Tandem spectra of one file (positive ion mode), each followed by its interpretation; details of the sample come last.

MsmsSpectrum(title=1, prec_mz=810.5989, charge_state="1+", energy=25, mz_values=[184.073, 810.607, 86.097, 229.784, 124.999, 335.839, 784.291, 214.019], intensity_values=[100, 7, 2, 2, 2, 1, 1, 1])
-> Lipid: PC 38:4 (C46H84NO8P, [M+H]+). RT = 1425 s

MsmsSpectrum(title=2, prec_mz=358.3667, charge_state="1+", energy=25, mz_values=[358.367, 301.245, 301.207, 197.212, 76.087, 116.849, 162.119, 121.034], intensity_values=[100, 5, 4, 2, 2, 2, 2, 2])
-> Not annotated. RT = 1427 s

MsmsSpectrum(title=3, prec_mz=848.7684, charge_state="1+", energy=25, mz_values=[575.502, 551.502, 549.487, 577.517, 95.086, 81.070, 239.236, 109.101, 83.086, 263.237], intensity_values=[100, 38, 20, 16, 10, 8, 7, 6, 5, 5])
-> Lipid: TG 50:2 (C53H98O6, [M+NH4]+). RT = 1432 s

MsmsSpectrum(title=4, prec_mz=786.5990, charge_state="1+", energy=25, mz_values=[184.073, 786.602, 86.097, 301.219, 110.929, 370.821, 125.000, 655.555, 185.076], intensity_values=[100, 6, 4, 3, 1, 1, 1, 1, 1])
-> Fragments are those of a phosphatidylcholine. Mass fits PC 36:2, C44H84NO8P, as [M+H]+. RT = 1425 s

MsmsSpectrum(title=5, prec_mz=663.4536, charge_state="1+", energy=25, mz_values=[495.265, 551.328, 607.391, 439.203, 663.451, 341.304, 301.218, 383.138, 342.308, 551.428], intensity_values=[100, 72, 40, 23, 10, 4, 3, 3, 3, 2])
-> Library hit: Tris(2,4-di-tert-butylphenyl)phosphate; C42H63O4P; [M+H]+; CC(C)(C)c1ccc(OP(=O)(Oc2ccc(C(C)(C)C)cc2C(C)(C)C)Oc2ccc(C(C)(C)C)cc2C(C)(C)C)c(C(C)(C)C)c1. Class: Organic phosphoric acids and derivatives. RT = 1429 s

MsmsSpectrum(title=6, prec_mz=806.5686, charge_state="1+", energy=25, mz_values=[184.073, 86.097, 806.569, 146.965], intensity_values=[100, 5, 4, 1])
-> C46H81NO8P+; most likely C46H80NO8P as [M+H]+. No structure assigned. Likely class: Glycerophospholipids. RT = 1423 s

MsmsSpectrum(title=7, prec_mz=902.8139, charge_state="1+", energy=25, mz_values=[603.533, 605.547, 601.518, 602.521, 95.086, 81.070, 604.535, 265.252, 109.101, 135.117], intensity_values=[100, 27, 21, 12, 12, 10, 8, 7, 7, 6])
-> Lipid: TG 54:3 (C57H104O6, [M+NH4]+). RT = 1427 s

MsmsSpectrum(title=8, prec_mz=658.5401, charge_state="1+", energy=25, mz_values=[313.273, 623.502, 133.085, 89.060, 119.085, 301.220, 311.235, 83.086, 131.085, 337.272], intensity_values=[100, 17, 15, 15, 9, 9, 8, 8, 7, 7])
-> Head-group and chain ions give diacylglycerol: DG 16:0_22:6, C41H68O5, [M+NH4]+. RT = 1434 s

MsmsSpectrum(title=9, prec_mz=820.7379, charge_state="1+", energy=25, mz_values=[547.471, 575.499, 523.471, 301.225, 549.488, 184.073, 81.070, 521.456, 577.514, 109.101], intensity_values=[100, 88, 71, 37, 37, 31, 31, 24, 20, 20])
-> The ion is best explained as C51H98NO6+. RT = 1428 s

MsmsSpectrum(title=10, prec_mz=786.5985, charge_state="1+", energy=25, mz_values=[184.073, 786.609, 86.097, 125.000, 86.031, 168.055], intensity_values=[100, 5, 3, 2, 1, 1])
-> Fragments are those of a phosphatidylcholine. Mass fits PC 36:2, C44H84NO8P, as [M+H]+. RT = 1432 s

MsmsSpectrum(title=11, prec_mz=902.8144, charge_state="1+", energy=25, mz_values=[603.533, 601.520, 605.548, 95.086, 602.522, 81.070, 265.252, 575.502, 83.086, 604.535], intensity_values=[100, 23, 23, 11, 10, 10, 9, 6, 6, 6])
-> Lipid: TG 54:3 (C57H104O6, [M+NH4]+). RT = 1436 s

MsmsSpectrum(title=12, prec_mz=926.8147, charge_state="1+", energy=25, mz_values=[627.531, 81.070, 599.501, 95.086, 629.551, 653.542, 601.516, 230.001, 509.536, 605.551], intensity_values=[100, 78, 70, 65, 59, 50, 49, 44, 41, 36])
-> triacylglycerol; TG 56:5; C59H104O6; [M+NH4]+. RT = 1429 s

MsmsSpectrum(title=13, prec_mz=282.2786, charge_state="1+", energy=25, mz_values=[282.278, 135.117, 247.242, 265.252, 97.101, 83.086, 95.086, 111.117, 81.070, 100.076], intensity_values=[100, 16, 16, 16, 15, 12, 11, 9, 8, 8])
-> FA 18:1 amide, C18H35NO, [M+H]+ (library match). Compound class: fatty acid amide. RT = 1432 s

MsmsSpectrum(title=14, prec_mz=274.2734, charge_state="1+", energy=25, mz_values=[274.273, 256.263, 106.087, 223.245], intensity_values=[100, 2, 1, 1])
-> Ion formula C16H36NO2+; adduct and structure open. RT = 1433 s.
Structure candidates, most likely first: Palmitic acid, CCCCCCCCCCCCCCCC(=O)O as [M+NH4]+, p=30%; Lauryldiethanolamine, CCCCCCCCCCCCN(CCO)CCO as [M+H]+, p=5%; none of these, p=65%

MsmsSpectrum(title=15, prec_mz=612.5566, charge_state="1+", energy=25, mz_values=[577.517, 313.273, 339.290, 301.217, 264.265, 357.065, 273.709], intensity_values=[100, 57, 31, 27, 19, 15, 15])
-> DG 16:0_18:1, C37H70O5, [M+NH4]+; diacylglycerol by its class-specific fragments. RT = 1427 s

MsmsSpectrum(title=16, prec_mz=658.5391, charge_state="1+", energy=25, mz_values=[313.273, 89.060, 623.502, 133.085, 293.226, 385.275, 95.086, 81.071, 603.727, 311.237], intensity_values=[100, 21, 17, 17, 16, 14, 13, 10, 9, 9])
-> [M+NH4]+ of DG 16:0_22:6, C41H68O5 (rule-based lipid annotation). RT = 1428 s

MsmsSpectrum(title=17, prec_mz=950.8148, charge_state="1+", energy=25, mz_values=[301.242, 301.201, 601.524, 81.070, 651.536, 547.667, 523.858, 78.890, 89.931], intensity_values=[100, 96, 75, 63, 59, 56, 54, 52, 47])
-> Ion formula C59H109NNaO6+; adduct and structure open. Another ion of the same compound would help confirm this. RT = 1436 s

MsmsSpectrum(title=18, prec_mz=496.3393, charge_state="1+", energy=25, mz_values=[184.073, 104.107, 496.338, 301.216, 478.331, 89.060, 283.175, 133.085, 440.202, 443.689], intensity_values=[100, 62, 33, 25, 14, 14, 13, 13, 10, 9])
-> Level 3: LPC 16:0 | C24H50NO7P | [M+H]+. RT = 1423 s

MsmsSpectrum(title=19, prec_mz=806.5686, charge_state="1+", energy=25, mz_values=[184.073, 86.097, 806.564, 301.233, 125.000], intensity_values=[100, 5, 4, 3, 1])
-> Lipid PC 38:6 (C46H80NO8P, [M+H]+); chains and positions are not fixed. RT = 1430 s

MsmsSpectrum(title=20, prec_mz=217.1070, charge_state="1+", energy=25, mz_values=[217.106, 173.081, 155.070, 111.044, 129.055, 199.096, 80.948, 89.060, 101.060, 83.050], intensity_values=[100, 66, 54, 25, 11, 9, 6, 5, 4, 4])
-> Unassigned. RT = 1437 s

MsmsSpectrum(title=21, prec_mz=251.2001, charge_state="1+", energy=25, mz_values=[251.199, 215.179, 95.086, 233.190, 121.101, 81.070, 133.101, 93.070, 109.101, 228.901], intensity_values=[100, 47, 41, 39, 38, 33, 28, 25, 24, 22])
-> Unknown. RT = 1424 s

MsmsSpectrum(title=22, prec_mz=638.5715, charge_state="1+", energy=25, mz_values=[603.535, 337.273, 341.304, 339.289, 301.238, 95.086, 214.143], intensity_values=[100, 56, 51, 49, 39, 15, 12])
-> DG 36:2, C39H72O5, [M+NH4]+; diacylglycerol by its class-specific fragments. RT = 1434 s

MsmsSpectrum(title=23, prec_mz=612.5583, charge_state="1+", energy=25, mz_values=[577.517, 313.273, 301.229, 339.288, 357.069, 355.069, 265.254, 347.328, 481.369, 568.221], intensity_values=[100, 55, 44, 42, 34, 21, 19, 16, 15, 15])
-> Fragments are those of a diacylglycerol. Mass fits DG 16:0_18:1, C37H70O5, as [M+NH4]+. RT = 1435 s

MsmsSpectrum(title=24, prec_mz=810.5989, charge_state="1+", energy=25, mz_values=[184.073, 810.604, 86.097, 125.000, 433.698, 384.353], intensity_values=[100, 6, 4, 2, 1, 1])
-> [M+H]+ of PC 38:4, C46H84NO8P (rule-based lipid annotation). RT = 1434 s

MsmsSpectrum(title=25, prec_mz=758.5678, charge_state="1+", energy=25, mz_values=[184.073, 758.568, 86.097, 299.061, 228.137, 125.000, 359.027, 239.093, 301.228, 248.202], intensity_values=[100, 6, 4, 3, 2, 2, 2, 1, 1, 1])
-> phosphatidylcholine; PC 34:2; C42H80NO8P; [M+H]+. RT = 1430 s

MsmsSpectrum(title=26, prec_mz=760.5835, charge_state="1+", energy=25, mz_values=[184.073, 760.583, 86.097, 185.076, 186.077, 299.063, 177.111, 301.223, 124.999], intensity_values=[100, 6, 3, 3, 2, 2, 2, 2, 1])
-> Lipid: PC 34:1 (C42H82NO8P, [M+H]+). Only the total of carbons and double bonds is known. RT = 1428 s

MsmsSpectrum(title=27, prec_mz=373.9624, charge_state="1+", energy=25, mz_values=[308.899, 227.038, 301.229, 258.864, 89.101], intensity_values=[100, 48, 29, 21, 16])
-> Not annotated. RT = 1435 s

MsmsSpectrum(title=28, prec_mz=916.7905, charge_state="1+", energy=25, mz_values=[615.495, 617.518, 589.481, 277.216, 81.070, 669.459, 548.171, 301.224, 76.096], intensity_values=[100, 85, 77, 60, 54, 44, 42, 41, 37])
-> No confident match or formula. RT = 1423 s

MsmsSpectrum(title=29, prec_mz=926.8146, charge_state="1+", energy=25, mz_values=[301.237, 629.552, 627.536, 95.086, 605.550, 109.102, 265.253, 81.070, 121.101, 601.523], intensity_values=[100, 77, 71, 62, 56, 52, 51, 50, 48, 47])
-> [M+NH4]+ of TG 56:5, C59H104O6 (rule-based lipid annotation). RT = 1422 s

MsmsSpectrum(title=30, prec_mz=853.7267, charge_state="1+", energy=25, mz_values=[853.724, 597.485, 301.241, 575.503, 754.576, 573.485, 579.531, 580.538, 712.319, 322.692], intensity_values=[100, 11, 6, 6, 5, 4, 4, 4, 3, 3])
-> No annotation. RT = 1437 s

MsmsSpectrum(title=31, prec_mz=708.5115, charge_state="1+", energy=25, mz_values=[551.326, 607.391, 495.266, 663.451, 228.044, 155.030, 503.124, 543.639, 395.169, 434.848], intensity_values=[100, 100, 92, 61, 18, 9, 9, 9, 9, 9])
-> No annotation. RT = 1435 s

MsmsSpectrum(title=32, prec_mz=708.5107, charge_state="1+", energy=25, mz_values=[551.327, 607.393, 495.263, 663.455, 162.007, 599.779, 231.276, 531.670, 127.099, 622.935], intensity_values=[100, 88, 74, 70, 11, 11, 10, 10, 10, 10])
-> No annotation. RT = 1427 s

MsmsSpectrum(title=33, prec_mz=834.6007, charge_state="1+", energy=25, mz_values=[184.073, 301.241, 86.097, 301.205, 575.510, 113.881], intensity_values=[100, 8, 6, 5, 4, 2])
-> Lipid: PC 40:6 (C48H84NO8P, [M+H]+). Sum composition; the individual chains are not resolved. RT = 1430 s

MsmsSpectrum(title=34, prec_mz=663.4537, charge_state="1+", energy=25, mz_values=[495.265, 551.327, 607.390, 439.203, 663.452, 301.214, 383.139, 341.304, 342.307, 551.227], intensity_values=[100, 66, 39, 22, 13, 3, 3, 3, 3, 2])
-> Level 2: Tris(2,4-di-tert-butylphenyl)phosphate | C42H63O4P | [M+H]+ | CC(C)(C)c1ccc(OP(=O)(Oc2ccc(C(C)(C)C)cc2C(C)(C)C)Oc2ccc(C(C)(C)C)cc2C(C)(C)C)c(C(C)(C)C)c1. Class: Organic acids and derivatives > Organic phosphoric acids and derivatives. Possibly an in-source product of scan 31. RT = 1436 s

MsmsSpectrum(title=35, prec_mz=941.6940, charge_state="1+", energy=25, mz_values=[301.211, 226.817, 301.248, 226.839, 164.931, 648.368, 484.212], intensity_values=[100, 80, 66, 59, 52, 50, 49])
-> No annotation. RT = 1431 s

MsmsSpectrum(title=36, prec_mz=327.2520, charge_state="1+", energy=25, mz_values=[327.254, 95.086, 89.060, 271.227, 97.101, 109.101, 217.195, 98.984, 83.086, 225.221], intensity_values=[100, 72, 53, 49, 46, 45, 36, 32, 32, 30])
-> Ion formula C19H35O4+; adduct and structure open. RT = 1431 s

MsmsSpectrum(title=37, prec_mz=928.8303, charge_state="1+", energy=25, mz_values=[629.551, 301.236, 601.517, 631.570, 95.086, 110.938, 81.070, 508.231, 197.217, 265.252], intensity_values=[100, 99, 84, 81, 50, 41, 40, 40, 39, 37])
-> Level 3: TG 56:4 | C59H106O6 | [M+NH4]+. Only the total of carbons and double bonds is known. RT = 1429 s

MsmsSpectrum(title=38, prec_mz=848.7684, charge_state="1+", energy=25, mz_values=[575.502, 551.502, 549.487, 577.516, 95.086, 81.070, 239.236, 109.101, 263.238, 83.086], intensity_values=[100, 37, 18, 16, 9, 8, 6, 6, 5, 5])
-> [M+NH4]+ of TG 50:2, C53H98O6 (rule-based lipid annotation). Only the total of carbons and double bonds is known. RT = 1425 s

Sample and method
Mass spectrometer: Thermo Q Exactive Plus Orbitrap
Method: positive mode, reversed phase C18
Run type: pooled QC
Sample metadata: material: Liver; chromatography: Reversed phase; ACQUITY UPLC CSH C18 (100 x 2.1mm,1.7um)
Dataset: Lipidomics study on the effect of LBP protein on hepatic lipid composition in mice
